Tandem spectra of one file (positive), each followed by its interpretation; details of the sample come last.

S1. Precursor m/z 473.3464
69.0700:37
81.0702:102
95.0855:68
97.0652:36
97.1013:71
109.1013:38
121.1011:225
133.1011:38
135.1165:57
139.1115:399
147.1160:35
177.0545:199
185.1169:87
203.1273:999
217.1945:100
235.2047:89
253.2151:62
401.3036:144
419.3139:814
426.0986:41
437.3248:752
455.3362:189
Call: C26H49O7+ fits the precursor and fragments; [M+H]+ of C26H48O7. Structure not assigned. RT 14.6 min.
Fragment ions: 455.3362 C26H47O6+ loss of H2O; 437.3248 C26H45O5+ loss of 2 H2O; 419.3139 C26H43O4+ loss of 3 H2O; 401.3036 C26H41O3+ loss of H8O4; 253.2151 C16H29O2+; 235.2047 C16H27O+; 217.1945 C16H25+; 203.1273 C10H19O4+; 185.1169 C10H17O3+; 177.0545 C10H9O3+; 139.1115 C9H15O+; 135.1165 C10H15+; 121.1011 C9H13+; 97.1013 C7H13+; 95.0855 C7H11+; 81.0702 C6H9+

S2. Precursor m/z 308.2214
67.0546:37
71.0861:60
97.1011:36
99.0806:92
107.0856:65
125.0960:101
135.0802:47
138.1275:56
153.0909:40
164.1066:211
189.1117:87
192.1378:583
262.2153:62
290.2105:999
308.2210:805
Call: Ion C18H30NO3+, likely [M+H]+ of C18H29NO3; structure open. RT 14.6 min.
Fragment ions: 308.2210 C18H30NO3+ (precursor); 290.2105 C18H28NO2+ loss of H2O; 262.2153 C17H28NO+ loss of CH2O2; 192.1378 C12H18NO+ loss of C6H12O2; 164.1066 C10H14NO+ loss of C8H16O2; 138.1275 C9H16N+ loss of C9H14O3; 135.0802 C9H11O+ loss of C9H19NO2; 125.0960 C8H13O+ loss of C10H17NO2; 107.0856 C8H11+; 99.0806 C6H11O+; 71.0861 C5H11+
Ranked candidates for C18H29NO3 [M+H]+: CCCCCc1ccc(C(=O)CCCCCCCC(=O)O)[nH]1 (in silico): 0.18; something else: 0.82

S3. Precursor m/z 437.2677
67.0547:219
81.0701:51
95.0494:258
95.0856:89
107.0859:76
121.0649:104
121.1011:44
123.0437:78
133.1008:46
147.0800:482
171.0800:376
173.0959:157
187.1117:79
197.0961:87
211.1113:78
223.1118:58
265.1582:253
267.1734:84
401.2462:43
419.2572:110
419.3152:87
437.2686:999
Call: Ion formula C28H37O4+; adduct and structure open. Likely class: Steroids and steroid derivatives. RT 14.8 min.
Fragment ions: 437.2686 C28H37O4+ (precursor); 419.2572 C28H35O3+ loss of H2O; 401.2462 C28H33O2+ loss of 2 H2O; 267.1734 C19H23O+ loss of C9H14O3; 265.1582 C19H21O+ loss of C9H16O3; 223.1118 C16H15O+; 211.1113 C15H15O+; 197.0961 C14H13O+; 187.1117 C13H15O+; 173.0959 C12H13O+; 171.0800 C12H11O+; 147.0800 C10H11O+; 133.1008 C10H13+; 123.0437 C7H7O2+; 121.1011 C9H13+; 121.0649 C8H9O+; 107.0859 C8H11+; 95.0856 C7H11+; 95.0494 C6H7O+; 81.0701 C6H9+; 67.0547 C5H7+

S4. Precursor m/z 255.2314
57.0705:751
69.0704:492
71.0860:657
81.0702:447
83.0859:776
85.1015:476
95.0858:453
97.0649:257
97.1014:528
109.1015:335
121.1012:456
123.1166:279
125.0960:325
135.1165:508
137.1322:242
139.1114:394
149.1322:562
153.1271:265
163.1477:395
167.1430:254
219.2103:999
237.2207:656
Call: Ion formula C16H31O2+; adduct and structure open. Likely class: Fatty Acyls. RT 14.8 min.
Fragment ions: 237.2207 C16H29O+ loss of H2O; 219.2103 C16H27+ loss of 2 H2O; 167.1430 C11H19O+ loss of C5H12O; 153.1271 C10H17O+ loss of C6H14O; 139.1114 C9H15O+ loss of C7H16O; 137.1322 C10H17+ loss of C6H14O2; 135.1165 C10H15+ loss of C6H16O2; 125.0960 C8H13O+ loss of C8H18O; 123.1166 C9H15+ loss of C7H16O2; 121.1012 C9H13+ loss of C7H18O2; 109.1015 C8H13+ loss of C8H18O2; 97.1014 C7H13+ loss of C9H18O2; 97.0649 C6H9O+ loss of C10H22O; 95.0858 C7H11+ loss of C9H20O2; 85.1015 C6H13+ loss of C10H18O2; 83.0859 C6H11+ loss of C10H20O2; 81.0702 C6H9+ loss of C10H22O2; 71.0860 C5H11+ loss of C11H20O2; 69.0704 C5H9+ loss of C11H22O2; 57.0705 C4H9+ loss of C12H22O2

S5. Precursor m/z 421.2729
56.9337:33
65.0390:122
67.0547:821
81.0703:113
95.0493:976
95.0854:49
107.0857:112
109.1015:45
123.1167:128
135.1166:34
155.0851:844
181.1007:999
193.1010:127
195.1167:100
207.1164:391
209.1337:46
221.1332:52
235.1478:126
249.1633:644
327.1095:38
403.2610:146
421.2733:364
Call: Ion formula C28H37O3+; adduct and structure open. RT 14.9 min.
Fragment ions: 421.2733 C28H37O3+ (precursor); 249.1633 C19H21+ loss of C9H16O3; 235.1478 C18H19+ loss of C10H18O3; 221.1332 C17H17+; 207.1164 C16H15+; 195.1167 C15H15+; 193.1010 C15H13+; 181.1007 C14H13+; 155.0851 C12H11+; 123.1167 C9H15+; 109.1015 C8H13+; 107.0857 C8H11+; 95.0854 C7H11+; 95.0493 C6H7O+; 81.0703 C6H9+; 67.0547 C5H7+; 65.0390 C5H5+

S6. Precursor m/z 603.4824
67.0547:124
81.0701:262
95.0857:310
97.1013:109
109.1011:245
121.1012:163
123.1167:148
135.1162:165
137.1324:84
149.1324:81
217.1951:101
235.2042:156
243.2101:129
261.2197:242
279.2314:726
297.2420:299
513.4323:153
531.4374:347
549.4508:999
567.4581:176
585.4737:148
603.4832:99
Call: Ion C34H67O8+, likely [M+H]+ of C34H66O8; structure open. RT 14.9 min.
Fragment ions: 603.4832 C34H67O8+ (precursor); 549.4508 C34H61O5+ loss of 3 H2O; 297.2420 C18H33O3+; 279.2314 C18H31O2+; 243.2101 C18H27+; 217.1951 C16H25+; 149.1324 C11H17+; 137.1324 C10H17+; 135.1162 C10H15+; 123.1167 C9H15+; 121.1012 C9H13+; 109.1011 C8H13+; 97.1013 C7H13+; 95.0857 C7H11+; 81.0701 C6H9+; 67.0547 C5H7+

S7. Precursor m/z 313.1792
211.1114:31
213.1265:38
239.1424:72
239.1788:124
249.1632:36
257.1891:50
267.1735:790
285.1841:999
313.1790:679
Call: Ion formula C20H25O3+; adduct and structure open. RT 14.9 min.
Fragment ions: 313.1790 C20H25O3+ (precursor); 285.1841 C19H25O2+ loss of CO; 267.1735 C19H23O+ loss of CH2O2; 257.1891 C18H25O+ loss of C2O2; 239.1788 C18H23+ loss of C2H2O3; 239.1424 C17H19O+ loss of C3H6O2

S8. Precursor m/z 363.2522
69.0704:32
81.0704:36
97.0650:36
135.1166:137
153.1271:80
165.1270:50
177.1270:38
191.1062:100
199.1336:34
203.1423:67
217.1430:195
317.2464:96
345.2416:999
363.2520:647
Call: Ion formula C22H35O4+; adduct and structure open. Likely class: Organooxygen compounds. RT 14.9 min.
Fragment ions: 363.2520 C22H35O4+ (precursor); 345.2416 C22H33O3+ loss of H2O; 317.2464 C21H33O2+ loss of CH2O2; 217.1430 C11H21O4+ loss of C11H14; 203.1423 C14H19O+ loss of C8H16O3; 191.1062 C12H15O2+ loss of C10H20O2; 165.1270 C11H17O+ loss of C11H18O3; 153.1271 C10H17O+; 135.1166 C10H15+

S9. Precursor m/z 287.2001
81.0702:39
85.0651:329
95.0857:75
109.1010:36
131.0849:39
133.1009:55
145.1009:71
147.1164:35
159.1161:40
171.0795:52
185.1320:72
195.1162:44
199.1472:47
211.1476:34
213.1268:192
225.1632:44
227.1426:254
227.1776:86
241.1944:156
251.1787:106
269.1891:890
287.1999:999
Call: Ion C19H27O2+, likely [M+H]+ of C19H26O2; structure open. RT 15.0 min.
Fragment ions: 287.1999 C19H27O2+ (precursor); 269.1891 C19H25O+ loss of H2O; 251.1787 C19H23+ loss of 2 H2O; 241.1944 C18H25+ loss of CH2O2; 227.1426 C16H19O+ loss of C3H8O; 225.1632 C17H21+ loss of C2H6O2; 213.1268 C15H17O+ loss of C4H10O; 199.1472 C15H19+ loss of C4H8O2; 185.1320 C14H17+ loss of C5H10O2; 171.0795 C12H11O+ loss of C7H16O; 159.1161 C12H15+ loss of C7H12O2; 145.1009 C11H13+ loss of C8H14O2; 133.1009 C10H13+ loss of C9H14O2; 131.0849 C10H11+ loss of C9H16O2; 109.1010 C8H13+ loss of C11H14O2; 95.0857 C7H11+ loss of C12H16O2; 85.0651 C5H9O+; 81.0702 C6H9+
Ranked candidates for C19H26O2 [M+H]+: 19-Nor-4-hydroxyabieta-8,11,13-trien-7-one, CC(C)c1ccc2c(c1)C(=O)CC1C(C)(O)CCCC21C: 0.15; something else: 0.85

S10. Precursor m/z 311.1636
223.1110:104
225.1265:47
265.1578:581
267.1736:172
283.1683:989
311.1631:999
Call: Ion formula C20H23O3+; adduct and structure open. RT 15.1 min.
Fragment ions: 311.1631 C20H23O3+ (precursor); 283.1683 C19H23O2+ loss of CO; 267.1736 C19H23O+ loss of CO2; 265.1578 C19H21O+ loss of CH2O2; 225.1265 C16H17O+ loss of C4H6O2; 223.1110 C16H15O+ loss of C4H8O2

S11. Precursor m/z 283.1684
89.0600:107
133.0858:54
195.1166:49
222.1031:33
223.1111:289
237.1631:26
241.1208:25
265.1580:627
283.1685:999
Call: Ion formula C19H23O2+; adduct and structure open. RT 15.2 min.
Fragment ions: 283.1685 C19H23O2+ (precursor); 265.1580 C19H21O+ loss of H2O; 237.1631 C18H21+ loss of CH2O2; 223.1111 C16H15O+ loss of C3H8O; 195.1166 C15H15+ loss of C4H8O2

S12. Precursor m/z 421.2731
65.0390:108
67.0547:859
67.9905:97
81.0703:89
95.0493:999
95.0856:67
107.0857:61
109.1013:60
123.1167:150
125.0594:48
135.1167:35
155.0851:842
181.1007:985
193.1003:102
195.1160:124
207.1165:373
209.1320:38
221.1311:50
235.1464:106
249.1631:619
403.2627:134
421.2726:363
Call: Ion formula C28H37O3+; adduct and structure open. RT 15.2 min.
Fragment ions: 421.2726 C28H37O3+ (precursor); 403.2627 C28H35O2+ loss of H2O; 249.1631 C19H21+ loss of C9H16O3; 207.1165 C16H15+; 195.1160 C15H15+; 193.1003 C15H13+; 181.1007 C14H13+; 155.0851 C12H11+; 125.0594 C7H9O2+; 123.1167 C9H15+; 109.1013 C8H13+; 107.0857 C8H11+; 95.0856 C7H11+; 95.0493 C6H7O+; 81.0703 C6H9+; 67.0547 C5H7+; 65.0390 C5H5+

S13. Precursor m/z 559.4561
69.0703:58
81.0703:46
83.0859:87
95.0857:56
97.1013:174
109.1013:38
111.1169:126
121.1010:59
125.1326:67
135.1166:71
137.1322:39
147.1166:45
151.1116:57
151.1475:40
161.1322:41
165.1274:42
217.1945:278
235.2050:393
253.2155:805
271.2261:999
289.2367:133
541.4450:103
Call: Best ion formula, uncertain: C32H63O7+. Another ion of the same compound would help confirm this. RT 15.3 min.
Fragment ions: 541.4450 C32H61O6+ loss of H2O; 289.2367 C16H33O4+; 271.2261 C16H31O3+; 253.2155 C16H29O2+; 235.2050 C16H27O+; 217.1945 C16H25+; 165.1274 C11H17O+; 161.1322 C12H17+; 151.1116 C10H15O+; 147.1166 C11H15+; 135.1166 C10H15+; 125.1326 C9H17+; 121.1010 C9H13+; 111.1169 C8H15+; 97.1013 C7H13+; 95.0857 C7H11+; 83.0859 C6H11+; 81.0703 C6H9+; 69.0703 C5H9+

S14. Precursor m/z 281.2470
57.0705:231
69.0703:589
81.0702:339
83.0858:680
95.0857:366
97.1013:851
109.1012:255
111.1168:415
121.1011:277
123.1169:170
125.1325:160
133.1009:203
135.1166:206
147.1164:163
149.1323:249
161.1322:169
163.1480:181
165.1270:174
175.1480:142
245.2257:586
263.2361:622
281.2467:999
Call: Ion formula C18H33O2+; adduct and structure open. Likely class: Fatty Acyls. RT 15.6 min.
Fragment ions: 281.2467 C18H33O2+ (precursor); 263.2361 C18H31O+ loss of H2O; 245.2257 C18H29+ loss of 2 H2O; 165.1270 C11H17O+ loss of C7H16O; 163.1480 C12H19+ loss of C6H14O2; 149.1323 C11H17+ loss of C7H16O2; 147.1164 C11H15+ loss of C7H18O2; 135.1166 C10H15+ loss of C8H18O2; 133.1009 C10H13+ loss of C8H20O2; 125.1325 C9H17+ loss of C9H16O2; 123.1169 C9H15+ loss of C9H18O2; 121.1011 C9H13+ loss of C9H20O2; 111.1168 C8H15+ loss of C10H18O2; 109.1012 C8H13+ loss of C10H20O2; 97.1013 C7H13+ loss of C11H20O2; 95.0857 C7H11+ loss of C11H22O2; 83.0858 C6H11+ loss of C12H22O2; 81.0702 C6H9+; 69.0703 C5H9+; 57.0705 C4H9+

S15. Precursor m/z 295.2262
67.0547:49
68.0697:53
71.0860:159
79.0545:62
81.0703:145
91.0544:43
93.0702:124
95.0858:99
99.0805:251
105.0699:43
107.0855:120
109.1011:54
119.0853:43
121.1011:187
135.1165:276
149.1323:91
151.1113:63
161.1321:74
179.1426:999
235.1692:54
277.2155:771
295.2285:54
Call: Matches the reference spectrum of FA 18:3;O: C18H30O3, ion [M+H]+. Compound class: fatty acid. RT 15.6 min.
Fragment ions: 295.2285 C18H31O3+ (precursor); 277.2155 C18H29O2+ loss of H2O; 235.1692 C15H23O2+ loss of C3H8O; 179.1426 C12H19O+ loss of C6H12O2; 161.1321 C12H17+ loss of C6H14O3; 151.1113 C10H15O+ loss of C8H16O2; 149.1323 C11H17+ loss of C7H14O3; 135.1165 C10H15+ loss of C8H16O3; 121.1011 C9H13+ loss of C9H18O3; 119.0853 C9H11+ loss of C9H20O3; 109.1011 C8H13+ loss of C10H18O3; 107.0855 C8H11+ loss of C10H20O3; 105.0699 C8H9+ loss of C10H22O3; 99.0805 C6H11O+ loss of C12H20O2; 95.0858 C7H11+; 93.0702 C7H9+; 91.0544 C7H7+; 81.0703 C6H9+; 79.0545 C6H7+

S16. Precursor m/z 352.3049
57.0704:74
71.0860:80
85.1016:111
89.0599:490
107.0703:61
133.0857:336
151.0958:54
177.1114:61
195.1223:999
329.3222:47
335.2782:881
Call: Ion C18H42NO5+, likely [M+NH4]+ of C18H38O5; structure open. Likely class: Organooxygen compounds. RT 15.6 min.
Fragment ions: 335.2782 C18H39O5+ loss of NH3; 195.1223 C8H19O5+ loss of C10H23N; 151.0958 C6H15O4+; 107.0703 C4H11O3+; 85.1016 C6H13+; 71.0860 C5H11+; 57.0704 C4H9+
Ranked candidates for C18H38O5 [M+NH4]+: 2-[2-[2-(2-decoxyethoxy)ethoxy]ethoxy]ethanol, CCCCCCCCCCOCCOCCOCCOCCO: 0.37; 2-[2-[2-[2-(8-methylnonoxy)ethoxy]ethoxy]ethoxy]ethanol, CC(C)CCCCCCCOCCOCCOCCOCCO: 0.05; something else: 0.58

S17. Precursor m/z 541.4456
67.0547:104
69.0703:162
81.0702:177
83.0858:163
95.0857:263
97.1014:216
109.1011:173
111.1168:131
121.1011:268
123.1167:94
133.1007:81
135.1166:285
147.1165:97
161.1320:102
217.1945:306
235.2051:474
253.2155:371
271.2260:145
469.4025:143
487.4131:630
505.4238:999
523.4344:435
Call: Ion formula C32H61O6+; adduct and structure open. RT 15.6 min.
Fragment ions: 523.4344 C32H59O5+ loss of H2O; 505.4238 C32H57O4+ loss of 2 H2O; 487.4131 C32H55O3+ loss of 3 H2O; 469.4025 C32H53O2+ loss of H8O4; 271.2260 C16H31O3+; 253.2155 C16H29O2+; 235.2051 C16H27O+; 217.1945 C16H25+; 161.1320 C12H17+; 147.1165 C11H15+; 135.1166 C10H15+; 133.1007 C10H13+; 123.1167 C9H15+; 121.1011 C9H13+; 111.1168 C8H15+; 109.1011 C8H13+; 97.1014 C7H13+; 95.0857 C7H11+; 83.0858 C6H11+; 81.0702 C6H9+; 69.0703 C5H9+; 67.0547 C5H7+

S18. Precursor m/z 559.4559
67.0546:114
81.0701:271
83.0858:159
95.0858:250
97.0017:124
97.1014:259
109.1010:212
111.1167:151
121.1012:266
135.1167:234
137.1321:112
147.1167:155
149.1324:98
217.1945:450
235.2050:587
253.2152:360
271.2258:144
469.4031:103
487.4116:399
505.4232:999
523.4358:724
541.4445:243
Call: Ion C32H63O7+, likely [M+H]+ of C32H62O7; structure open. Likely class: Fatty Acyls. RT 15.7 min.
Fragment ions: 541.4445 C32H61O6+ loss of H2O; 523.4358 C32H59O5+ loss of 2 H2O; 505.4232 C32H57O4+ loss of 3 H2O; 469.4031 C32H53O2+ loss of H10O5; 271.2258 C16H31O3+; 253.2152 C16H29O2+; 235.2050 C16H27O+; 217.1945 C16H25+; 149.1324 C11H17+; 147.1167 C11H15+; 137.1321 C10H17+; 135.1167 C10H15+; 121.1012 C9H13+; 111.1167 C8H15+; 109.1010 C8H13+; 97.1014 C7H13+; 95.0858 C7H11+; 83.0858 C6H11+; 81.0701 C6H9+; 67.0546 C5H7+
Ranked candidates for C32H62O7 [M+H]+: O=C(O)CCCCCCCCC(O)CCCCCCOC(=O)CCCCCCCCC(O)CCCCCCO: 0.10; O=C(O)CCCCCCCCC(CCCCCCO)OC(=O)CCCCCCCCC(O)CCCCCCO: 0.06; something else: 0.84

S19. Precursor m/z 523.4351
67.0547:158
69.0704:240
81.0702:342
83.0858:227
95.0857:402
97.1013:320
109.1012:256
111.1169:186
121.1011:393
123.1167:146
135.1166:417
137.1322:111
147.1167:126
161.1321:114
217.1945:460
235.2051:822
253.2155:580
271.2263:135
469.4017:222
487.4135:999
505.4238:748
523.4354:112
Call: Ion formula C32H59O5+; adduct and structure open. RT 15.7 min.
Fragment ions: 523.4354 C32H59O5+ (precursor); 505.4238 C32H57O4+ loss of H2O; 487.4135 C32H55O3+ loss of 2 H2O; 271.2263 C16H31O3+; 253.2155 C16H29O2+; 235.2051 C16H27O+; 217.1945 C16H25+; 161.1321 C12H17+; 147.1167 C11H15+; 137.1322 C10H17+; 135.1166 C10H15+; 123.1167 C9H15+; 121.1011 C9H13+; 111.1169 C8H15+; 109.1012 C8H13+; 97.1013 C7H13+; 95.0857 C7H11+; 83.0858 C6H11+; 81.0702 C6H9+; 69.0704 C5H9+; 67.0547 C5H7+

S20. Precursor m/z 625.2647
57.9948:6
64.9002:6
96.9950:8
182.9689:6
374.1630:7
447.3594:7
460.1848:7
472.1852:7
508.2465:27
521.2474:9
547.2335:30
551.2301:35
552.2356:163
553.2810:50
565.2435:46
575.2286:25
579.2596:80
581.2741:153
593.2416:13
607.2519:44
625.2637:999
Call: Ion C35H37N4O7+, likely [M+H]+ of C35H36N4O7; structure open. Likely class: Tetrapyrroles and derivatives. RT 15.7 min.
Fragment ions: 625.2637 C35H37N4O7+ (precursor); 581.2741 C34H37N4O5+ loss of CO2; 579.2596 C34H35N4O5+ loss of CH2O2; 575.2286 C34H31N4O5+ loss of CH6O2; 565.2435 C33H33N4O5+ loss of C2H4O2; 553.2810 C33H37N4O4+ loss of C2O3; 552.2356 C32H32N4O5+•; 551.2301 C34H33NO6+•; 547.2335 C33H31N4O4+ loss of C2H6O3; 472.1852 C27H26N3O5+ loss of C8H11NO2; 460.1848 C26H26N3O5+ loss of C9H11NO2

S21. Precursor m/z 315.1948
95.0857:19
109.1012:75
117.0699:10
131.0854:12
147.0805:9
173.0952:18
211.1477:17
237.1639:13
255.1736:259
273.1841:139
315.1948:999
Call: Ion formula C20H27O3+; adduct and structure open. RT 15.7 min.
Fragment ions: 315.1948 C20H27O3+ (precursor); 273.1841 C18H25O2+ loss of C2H2O; 255.1736 C18H23O+ loss of C2H4O2; 237.1639 C18H21+ loss of C2H6O3; 211.1477 C16H19+ loss of C4H8O3; 173.0952 C12H13O+ loss of C8H14O2; 131.0854 C10H11+ loss of C10H16O3; 109.1012 C8H13+; 95.0857 C7H11+

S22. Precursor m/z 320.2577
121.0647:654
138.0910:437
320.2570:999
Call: [M+H]+ of C20H33NO2; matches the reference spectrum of CCCCCCCCCCCC(=O)NCCc1ccc(O)cc1. Chain isomers are possible. RT 15.8 min.
Fragment ions: 320.2570 C20H34NO2+ (precursor); 138.0910 C8H12NO+ loss of C12H22O; 121.0647 C8H9O+ loss of C12H25NO

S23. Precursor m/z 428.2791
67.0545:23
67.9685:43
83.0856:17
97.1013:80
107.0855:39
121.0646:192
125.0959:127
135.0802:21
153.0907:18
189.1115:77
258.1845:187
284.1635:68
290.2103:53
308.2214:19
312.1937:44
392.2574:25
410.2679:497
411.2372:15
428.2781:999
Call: Ion C26H38NO4+, likely [M+H]+ of C26H37NO4; structure open. RT 16.0 min.
Fragment ions: 428.2781 C26H38NO4+ (precursor); 410.2679 C26H36NO3+ loss of H2O; 392.2574 C26H34NO2+ loss of 2 H2O; 290.2103 C18H28NO2+ loss of C8H10O2; 284.1635 C18H22NO2+ loss of C8H16O2; 258.1845 C17H24NO+ loss of C9H14O3; 189.1115 C9H17O4+; 135.0802 C9H11O+; 125.0959 C8H13O+; 121.0646 C8H9O+; 107.0855 C8H11+; 97.1013 C7H13+; 67.0545 C5H7+

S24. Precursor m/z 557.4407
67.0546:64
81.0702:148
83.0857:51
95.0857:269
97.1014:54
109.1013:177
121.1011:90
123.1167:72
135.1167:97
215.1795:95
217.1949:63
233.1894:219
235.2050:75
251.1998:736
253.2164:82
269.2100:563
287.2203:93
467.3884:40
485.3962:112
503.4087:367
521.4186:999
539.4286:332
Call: Ion C32H61O7+, likely [M+H]+ of C32H60O7; structure open. RT 16.0 min.
Fragment ions: 539.4286 C32H59O6+ loss of H2O; 521.4186 C32H57O5+ loss of 2 H2O; 503.4087 C32H55O4+ loss of 3 H2O; 467.3884 C32H51O2+ loss of H10O5; 269.2100 C16H29O3+; 253.2164 C16H29O2+; 251.1998 C16H27O2+; 235.2050 C16H27O+; 233.1894 C16H25O+; 217.1949 C16H25+; 215.1795 C16H23+; 135.1167 C10H15+; 123.1167 C9H15+; 121.1011 C9H13+; 109.1013 C8H13+; 97.1014 C7H13+; 95.0857 C7H11+; 83.0857 C6H11+; 81.0702 C6H9+; 67.0546 C5H7+

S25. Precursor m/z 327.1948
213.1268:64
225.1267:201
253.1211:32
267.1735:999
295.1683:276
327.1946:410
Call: Ion formula C21H27O3+; adduct and structure open. Likely class: Prenol lipids. RT 16.0 min.
Fragment ions: 327.1946 C21H27O3+ (precursor); 295.1683 C20H23O2+ loss of CH4O; 267.1735 C19H23O+ loss of C2H4O2; 225.1267 C16H17O+ loss of C5H10O2; 213.1268 C15H17O+ loss of C6H10O2

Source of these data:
Sample origin: Solanum caavurana
MS platform: Q Exactive Plus
Preparation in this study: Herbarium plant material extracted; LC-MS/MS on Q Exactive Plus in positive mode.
Material: herbarium plant specimen
Method: positive mode, Q Exactive Plus
Data set: RFA Herbarium Solanum samples 2018
